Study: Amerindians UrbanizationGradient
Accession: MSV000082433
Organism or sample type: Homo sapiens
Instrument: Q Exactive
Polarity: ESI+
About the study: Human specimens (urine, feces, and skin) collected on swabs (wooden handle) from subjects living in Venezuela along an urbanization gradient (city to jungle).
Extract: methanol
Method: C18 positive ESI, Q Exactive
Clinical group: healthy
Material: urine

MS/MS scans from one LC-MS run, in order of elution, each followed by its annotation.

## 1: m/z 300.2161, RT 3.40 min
TALL [over 25%] | 85.0286 [C4H5O2+] 300.2165 [C16H30NO4+ (precursor)]
MEDIUM [5 to 25%] | 139.1118 [C9H15O+ (C7H15NO3 lost)] 241.1435 [C13H21O4+ (C3H9N lost)] 69.0703 [C5H9+] 111.1169 [C8H15+ (C8H15NO4 lost)] 60.0813 [C3H10N+] 97.1012 [C7H13+]
SHORT [up to 5%] | 81.0701 [C6H9+] 121.1013 [C9H13+ (C7H17NO4 lost)] 171.0653 130.0499 95.0854
Assignment: Fragments are those of a acylcarnitine. Mass fits CAR 9:1, C16H29NO4, as [M+H]+. Double-bond position and branching are not determined.

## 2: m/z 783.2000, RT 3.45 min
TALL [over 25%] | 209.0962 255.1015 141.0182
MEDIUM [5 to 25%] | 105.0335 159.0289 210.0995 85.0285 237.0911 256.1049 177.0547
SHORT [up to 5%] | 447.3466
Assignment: Unknown.

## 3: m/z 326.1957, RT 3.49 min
TALL [over 25%] | 85.0285 [C4H5O2+] 183.1017 [C10H15O3+ (C7H13NO2 lost)] 326.1960 [C17H28NO5+ (precursor)] 267.1225 [C14H19O5+ (C3H9N lost)]
MEDIUM [5 to 25%] | 165.0911 [C10H13O2+ (C7H15NO3 lost)]
SHORT [up to 5%] | 60.0812 [C3H10N+] 144.1020
Assignment: Level 3: CAR 10:3;O | C17H27NO5 | [M+H]+.

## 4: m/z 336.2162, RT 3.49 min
TALL [over 25%] | 85.0286 [C4H5O2+] 336.2168 [C19H30NO4+ (precursor)]
MEDIUM [5 to 25%] | 147.1169 [C11H15+ (C8H15NO4 lost)] 277.1431 [C16H21O4+ (C3H9N lost)] 60.0813 [C3H10N+] 175.1119 [C12H15O+ (C7H15NO3 lost)] 105.0700 [C8H9+] 157.0497 [C7H9O4+ (C12H21N lost)] 91.0543 [C7H7+]
SHORT [up to 5%] | 119.0856 [C9H11+] 144.1020 133.1012
Assignment: Ion formula C19H30NO4+; adduct and structure open. Class: Fatty Acyls. (p = 1.00)

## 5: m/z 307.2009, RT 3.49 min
TALL [over 25%] | 182.1177 [C10H16NO2+ (C7H11NO lost)] 122.0965 [C8H12N+ (C9H15NO3 lost)]
MEDIUM [5 to 25%] | 247.1805 [C15H23N2O+ (C2H4O2 lost)] 164.1072 [C10H14NO+ (C7H13NO2 lost)] 307.2012 [C17H27N2O3+ (precursor)] 126.0914 [C7H12NO+ (C10H15NO2 lost)]
SHORT [up to 5%] | 83.0857 183.1212
Assignment: Best ion formula, uncertain: C17H27N2O3+. (p = 0.51)

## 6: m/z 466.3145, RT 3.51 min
TALL [over 25%] | 412.2852 [C26H38NO3+ (3 H2O lost)] 337.2526 [C24H33O+ (C2H11NO5 lost)] 271.2056 289.2160 319.2420 [C24H31+ (C2H13NO6 lost)] 76.0396 [C2H6NO2+] 209.1327 [C16H17+] 272.2089 227.1434 [C16H19O+] 290.2192
MEDIUM [5 to 25%] | 158.0814 [C7H12NO3+] 161.0963 159.1171 [C12H15+] 199.1483 [C15H19+] 213.1638 [C16H21+] 189.1276 [C13H17O+] 430.2957 [C26H40NO4+ (2 H2O lost)] 211.1483 [C16H19+] 133.1013 [C10H13+] 147.1170 [C11H15+] 145.1013 [C11H13+] 95.0856 [C7H11+] 175.1119 81.0701 [C6H9+] 161.1327 [C12H17+] 107.0856 [C8H11+] 227.1787 [C17H23+] 121.1012 [C9H13+]
Assignment: Level 3: C26H43NO6 | [M+H]+ | glycocholic acid or isomer | CC(CCC(=O)NCC(=O)O)C1CCC2C3C(O)CC4CC(O)CCC4(C)C3CC(O)C12C. Class: Steroids and steroid derivatives.

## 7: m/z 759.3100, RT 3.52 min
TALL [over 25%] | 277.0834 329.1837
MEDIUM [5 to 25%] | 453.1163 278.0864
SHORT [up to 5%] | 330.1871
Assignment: Unassigned.

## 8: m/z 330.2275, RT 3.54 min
TALL [over 25%] | 330.2274 [C17H32NO5+ (precursor)] 85.0286 [C4H5O2+] 127.1118 [C8H15O+] 57.0704 [C4H9+]
MEDIUM [5 to 25%] | 60.0813 [C3H10N+] 144.1020 [C7H14NO2+ (C10H18O3 lost)] 109.1013 [C8H13+] 187.1330 [C10H19O3+ (C7H13NO2 lost)] 145.0497 [C6H9O4+ (C11H23NO lost)]
SHORT [up to 5%] | 169.1225 [C10H17O2+ (C7H15NO3 lost)] 271.1537 [C14H23O5+ (C3H9N lost)] 267.1013 162.1128
Assignment: [M+H]+ of CAR 10:1;O, C17H31NO5 (rule-based lipid annotation). Only the carbons, unsaturation and extra oxygens of the chain are known.

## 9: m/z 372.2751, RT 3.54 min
TALL [over 25%] | 372.2750 [C20H38NO5+ (precursor)] 85.0286 [C4H5O2+] 229.1801 [C13H25O3+ (C7H13NO2 lost)] 109.1013 [C8H13+] 95.0856 [C7H11+]
MEDIUM [5 to 25%] | 83.0857 [C6H11+] 60.0813 [C3H10N+] 165.1640 [C12H21+] 81.0701 [C6H9+] 183.1745 [C12H23O+ (C8H15NO4 lost)] 144.1021 [C7H14NO2+] 69.0703 [C5H9+] 123.1169 [C9H15+] 175.1483 [C13H19+ (C7H19NO5 lost)]
SHORT [up to 5%] | 97.1013 [C7H13+] 211.1687 [C13H23O2+ (C7H15NO3 lost)] 101.0962 [C6H13O+] 230.1832 203.0339 196.1332 [C11H18NO2+ (C9H20O3 lost)] 87.0807 [C5H11O+] 67.0546 [C5H7+] 135.1170 [C10H15+] 133.1013 [C10H13+] 119.0858 71.0495 55.0548 355.2643
Assignment: acylcarnitine; CAR 13:1;O; C20H37NO5; [M+H]+.

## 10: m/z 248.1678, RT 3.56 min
TALL [over 25%] | 231.1416 [C12H23O2S+ (NH3 lost)] 153.1276 [C10H17O+ (C2H9NOS lost)] 135.1169 [C10H15+ (C2H11NO2S lost)] 61.0111 [C2H5S+ (C10H21NO2 lost)] 69.0703 [C5H9+ (C7H17NO2S lost)]
MEDIUM [5 to 25%] | 171.1381 [C10H19O2+ (C2H7NS lost)] 97.0649 [C6H9O+ (C6H17NOS lost)] 107.0856 [C8H11+ (C4H15NO2S lost)] 95.0856 [C7H11+ (C5H15NO2S lost)] 93.0700 [C7H9+ (C5H17NO2S lost)] 81.0701 [C6H9+ (C6H17NO2S lost)] 111.1169 [C8H15+ (C4H11NO2S lost)] 109.1013 [C8H13+ (C4H13NO2S lost)] 83.0858 [C6H11+ (C6H15NO2S lost)] 143.0891 [C8H15S+ (C4H11NO2 lost)] 111.0806 [C7H11O+ (C5H15NOS lost)] 232.1449
SHORT [up to 5%] | 71.0495 [C4H7O+ (C8H19NOS lost)] 57.0704 [C4H9+ (C8H17NO2S lost)] 154.1310 79.0545 57.0340 67.0547 248.1682 [C12H26NO2S+ (precursor)] 73.0287 115.0755 136.1201
Assignment: Ion formula C12H26NO2S+; adduct and structure open. (p = 0.98)

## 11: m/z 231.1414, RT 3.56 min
TALL [over 25%] | 135.1170 [C10H15+ (C2H8O2S lost)] 69.0703 [C5H9+ (C7H14O2S lost)] 153.1276 [C10H17O+ (C2H6OS lost)] 61.0112 [C2H5S+ (C10H18O2 lost)] 97.0649 [C6H9O+ (C6H14OS lost)] 107.0856 [C8H11+ (C4H12O2S lost)] 93.0700 [C7H9+ (C5H14O2S lost)] 95.0857 [C7H11+ (C5H12O2S lost)]
MEDIUM [5 to 25%] | 81.0701 [C6H9+ (C6H14O2S lost)] 83.0858 [C6H11+ (C6H12O2S lost)] 111.1170 [C8H15+ (C4H8O2S lost)] 109.1013 [C8H13+ (C4H10O2S lost)] 171.1382 [C10H19O2+ (C2H4S lost)] 111.0806 [C7H11O+ (C5H12OS lost)] 231.1402 [C12H23O2S+ (precursor)] 79.0545 [C6H7+ (C6H16O2S lost)] 57.0704 [C4H9+ (C8H14O2S lost)] 71.0495 [C4H7O+ (C8H16OS lost)] 67.0546 [C5H7+ (C7H16O2S lost)] 57.0341 [C3H5O+ (C9H18OS lost)] 55.0548 [C4H7+ (C8H16O2S lost)] 73.0288 [C3H5O2+ (C9H18S lost)] 143.0891 [C8H15S+ (C4H8O2 lost)] 83.0494 [C5H7O+ (C7H16OS lost)]
SHORT [up to 5%] | 115.0752 [C6H11O2+ (C6H12S lost)] 136.1203 121.0647 71.0859
Assignment: Ion formula C12H23O2S+; adduct and structure open. (p = 0.99)

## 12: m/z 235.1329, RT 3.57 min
TALL [over 25%] | 207.1382 [C13H19O2+ (CO lost)] 235.1332 [C14H19O3+ (precursor)] 109.0649 [C7H9O+ (C7H10O2 lost)] 71.0859 [C5H11+ (C9H8O3 lost)] 189.1638 93.0700 [C7H9+ (C7H10O3 lost)] 107.0856 [C8H11+ (C6H8O3 lost)] 137.0598 [C8H9O2+ (C6H10O lost)] 135.1170 [C10H15+ (C4H4O3 lost)] 133.1013 [C10H13+ (C4H6O3 lost)] 81.0701 [C6H9+ (C8H10O3 lost)] 95.0856 [C7H11+ (C7H8O3 lost)] 161.1326 [C12H17+ (C2H2O3 lost)] 119.0857 [C9H11+ (C5H8O3 lost)] 99.0805 [C6H11O+ (C8H8O2 lost)] 105.0700 [C8H9+ (C6H10O3 lost)] 109.1013 [C8H13+ (C6H6O3 lost)] 121.1012 [C9H13+ (C5H6O3 lost)] 69.0703 [C5H9+ (C9H10O3 lost)] 151.0755 [C9H11O2+ (C5H8O lost)] 189.1276 [C13H17O+ (CH2O2 lost)] 147.1170 [C11H15+ (C3H4O3 lost)]
MEDIUM [5 to 25%] | 217.1589 179.0704 [C10H11O3+ (C4H8 lost)] 175.1481 175.1119 [C12H15O+ (C2H4O2 lost)] 147.0806 [C10H11O+ (C4H8O2 lost)] 91.0543 [C7H7+ (C7H12O3 lost)]
Assignment: Ion formula C14H19O3+; adduct and structure open. (p = 1.00)

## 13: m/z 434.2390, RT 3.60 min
TALL [over 25%] | 223.1696 [C14H23O2+] 95.0856 [C7H11+] 109.1013 [C8H13+] 187.1483 [C14H19+] 81.0701 [C6H9+] 121.1012 [C9H13+] 205.1589 [C14H21O+] 67.0547 [C5H7+] 107.0856 [C8H11+] 163.1483 [C12H19+]
MEDIUM [5 to 25%] | 93.0700 [C7H9+] 131.0856 [C10H11+] 149.0963 [C10H13O+] 145.1013 [C11H13+] 141.0183 [C6H5O4+] 123.1169 [C9H15+] 167.1068 [C10H15O2+] 135.0805 [C9H11O+] 133.1013 [C10H13+] 161.1327 [C12H17+] 177.1640 [C13H21+] 153.0912 [C9H13O2+] 119.0857 [C9H11+] 163.1119 [C11H15O+] 79.0545 [C6H7+] 159.1170 [C12H15+] 135.1169 [C10H15+] 69.0703 [C5H9+]
Assignment: Likely formula C20H32O9 ([M+NH4]+, ion C20H36NO9+). (p = 0.98)

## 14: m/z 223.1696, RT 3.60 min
TALL [over 25%] | 93.0700 [C7H9+ (C7H14O2 lost)] 95.0856 [C7H11+ (C7H12O2 lost)] 121.1012 [C9H13+ (C5H10O2 lost)] 79.0545 [C6H7+ (C8H16O2 lost)] 109.1012 [C8H13+ (C6H10O2 lost)] 81.0701 [C6H9+ (C8H14O2 lost)] 131.0856 67.0546 [C5H7+ (C9H16O2 lost)] 149.0962 [C10H13O+ (C4H10O lost)] 107.0855 [C8H11+ (C6H12O2 lost)] 55.0548 [C4H7+ (C10H16O2 lost)] 223.1694 [C14H23O2+ (precursor)]
MEDIUM [5 to 25%] | 163.1483 [C12H19+ (C2H4O2 lost)] 187.1482 [C14H19+ (2 H2O lost)] 105.0699 [C8H9+ (C6H14O2 lost)] 205.1588 [C14H21O+ (H2O lost)] 91.0543 [C7H7+ (C7H16O2 lost)] 123.1169 [C9H15+ (C5H8O2 lost)] 178.1226 145.1013 [C11H13+ (C3H10O2 lost)] 107.0491 [C7H7O+ (C7H16O lost)] 95.0492 [C6H7O+ (C8H16O lost)] 135.1169 [C10H15+ (C4H8O2 lost)] 55.0184 [C3H3O+ (C11H20O lost)] 135.0805 [C9H11O+ (C5H12O lost)] 69.0339 [C4H5O+ (C10H18O lost)] 76.0396 177.1637 [C13H21+ (CH2O2 lost)]
Assignment: Ion formula C14H23O2+; adduct and structure open. (p = 1.00)

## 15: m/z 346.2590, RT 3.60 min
TALL [over 25%] | 85.0286 [C4H5O2+] 346.2593 [C18H36NO5+ (precursor)]
MEDIUM [5 to 25%] | 145.0496 [C6H9O4+] 60.0813 [C3H10N+] 167.1432 [C11H19O+ (C7H17NO4 lost)] 269.1744 [C15H25O4+ (C3H11NO lost)]
SHORT [up to 5%] | 144.1019 [C7H14NO2+] 69.0702 149.1326
Assignment: Fragments are those of a acylcarnitine. Mass fits CAR 11:0;O, C18H35NO5, as [M+H]+.

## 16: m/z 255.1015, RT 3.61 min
TALL [over 25%] | 209.0963 [C15H13O+ (CH2O2 lost)] 105.0336 [C7H5O+ benzoyl]
MEDIUM [5 to 25%] | 255.1016 [C16H15O3+ (precursor)] 177.0547 [C10H9O3+ (piece *C(=O)c1cccc(C(C)C(=O)O)c1)] 210.0995 194.0727
Assignment: Level 2: Ketoprofen | C16H14O3 | [M+H]+ | CC(C(=O)O)c1cccc(C(=O)c2ccccc2)c1. Class: Benzene and substituted derivatives.

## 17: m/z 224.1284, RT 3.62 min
TALL [over 25%] | 93.0700 [C7H9+ (C5H9NO3 lost)] 79.0545 [C6H7+ (C6H11NO3 lost)] 121.1013 [C9H13+ (C3H5NO3 lost)] 131.0856 [C10H11+ (C2H7NO3 lost)] 55.0548 [C4H7+ (C8H11NO3 lost)] 149.0963 [C10H13O+ (C2H5NO2 lost)]
MEDIUM [5 to 25%] | 107.0856 [C8H11+ (C4H7NO3 lost)] 105.0700 [C8H9+ (C4H9NO3 lost)] 67.0546 [C5H7+ (C7H11NO3 lost)] 91.0543 [C7H7+ (C5H11NO3 lost)] 81.0701 [C6H9+ (C6H9NO3 lost)] 95.0856 [C7H11+ (C5H7NO3 lost)] 107.0492 [C7H7O+ (C5H11NO2 lost)] 224.1284 [C12H18NO3+ (precursor)] 178.1228 [C11H16NO+ (CH2O2 lost)] 109.1013 [C8H13+ (C4H5NO3 lost)] 76.0396 [C2H6NO2+ (C10H12O lost)] 95.0492 [C6H7O+ (C6H11NO2 lost)] 55.0184 [C3H3O+ (C9H15NO2 lost)] 69.0339 [C4H5O+ (C8H13NO2 lost)] 71.0495 [C4H7O+ (C8H11NO2 lost)]
SHORT [up to 5%] | 83.0493 [C5H7O+ (C7H11NO2 lost)] 163.1483
Assignment: Ion formula C12H18NO3+; adduct and structure open. Class: Carboxylic acids and derivatives. (p = 1.00)

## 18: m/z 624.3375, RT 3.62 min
TALL [over 25%] | 309.2572 [C23H33+] 448.3059 [C26H42NO5+ (C6H8O6 lost)] 355.2636 [C24H35O2+] 430.2955 [C26H40NO4+ (C6H10O7 lost)] 145.1013 [C11H13+] 337.2524 [C24H33O+]
MEDIUM [5 to 25%] | 373.2740 [C24H37O3+] 149.1327 [C11H17+] 319.2417 [C24H31+] 412.2852 [C26H38NO3+] 141.0182 [C6H5O4+] 199.1483 [C15H19+] 215.1797 [C16H23+] 449.3092 147.1168 [C11H15+] 245.1536 [C16H21O2+] 310.2608 227.1436 [C16H19O+] 201.1639 [C15H21+] 213.1639 [C16H21+] 76.0396 [C2H6NO2+] 209.0965 [C15H13O+] 161.1327 [C12H17+] 109.1013 [C8H13+] 159.1170 [C12H15+] 95.0856 [C7H11+] 107.0857 [C8H11+] 227.1791 [C17H23+]
Assignment: Likely formula C32H49NO11 ([M+H]+, ion C32H50NO11+). Class: Steroids and steroid derivatives. (p = 0.94)

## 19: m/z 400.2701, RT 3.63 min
TALL [over 25%] | 400.2697 [C21H38NO6+ (precursor)] 85.0286 [C4H5O2+] 83.0857 [C6H11+] 221.1539 [C14H21O2+ (C7H17NO4 lost)]
MEDIUM [5 to 25%] | 60.0813 [C3H10N+] 203.1433 [C14H19O+ (C7H19NO5 lost)] 119.0857 [C9H11+] 175.1483 [C13H19+] 185.1326 [C14H17+] 81.0701 [C6H9+] 95.0856 [C7H11+] 93.0700 [C7H9+] 113.0961 [C7H13O+] 137.0962 [C9H13O+] 69.0703 [C5H9+] 107.0856 [C8H11+] 144.1019 [C7H14NO2+] 109.1013 [C8H13+] 133.1012 [C10H13+] 123.0806 [C8H11O+] 57.0704 [C4H9+] 121.1013 [C9H13+] 67.0547 [C5H7+] 161.1326 [C12H17+] 55.0548 [C4H7+] 323.1850 [C18H27O5+ (C3H11NO lost)] 270.0760 97.1012 [C7H13+]
Assignment: Lipid: CAR 14:2;O2 (C21H37NO6, [M+H]+).

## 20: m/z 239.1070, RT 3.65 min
TALL [over 25%] | 193.1013 [C15H13+ (CH2O2 lost)] 239.1068 [C16H15O2+ (precursor)]
MEDIUM [5 to 25%] | 178.0778 [C14H10+•] 165.0700 [C13H9+ (C3H6O2 lost)] 166.0779 [C13H10+•] 222.0916
SHORT [up to 5%] | 105.0336 [C7H5O+ (C9H10O lost)] 194.1057
Assignment: Likely formula C16H14O2 ([M+H]+, ion C16H15O2+). Class: Fluorenes. (p = 0.86).
Structure candidates for C16H14O2 [M+H]+, most likely first: Cicloprofen, CC(C(=O)O)c1ccc2c(c1)Cc1ccccc1-2: 0.30; not listed: 0.70

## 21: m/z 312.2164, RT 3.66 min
TALL [over 25%] | 85.0286 [C4H5O2+] 312.2164 [C17H30NO4+ (precursor)]
MEDIUM [5 to 25%] | 253.1434 [C14H21O4+ (C3H9N lost)] 209.0962 123.1168 [C9H15+ (C8H15NO4 lost)] 60.0812 [C3H10N+] 81.0701 [C6H9+]
SHORT [up to 5%] | 151.1119 [C10H15O+ (C7H15NO3 lost)] 67.0546 [C5H7+] 95.0492
Assignment: Level 3: CAR 10:2 | C17H29NO4 | [M+H]+.

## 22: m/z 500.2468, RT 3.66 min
TALL [over 25%] | 151.0754 [C9H11O2+] 289.1794 [C18H25O3+] 191.1067 [C12H15O2+]
MEDIUM [5 to 25%] | 162.1126 [C7H16NO3+] 141.0182 [C6H5O4+] 163.0754 [C10H11O2+] 307.1900 [C18H27O4+ (C6H11NO6 lost)] 175.0754 [C11H11O2+] 271.1691 [C18H23O2+] 292.0997 85.0286 [C4H5O2+]
SHORT [up to 5%] | 217.0860 [C13H13O3+] 291.0858 290.1828 177.0910 [C11H13O2+] 247.0968 203.1068 152.0789 95.0856
Assignment: Ion formula C24H38NO10+; adduct and structure open. (p = 0.99)
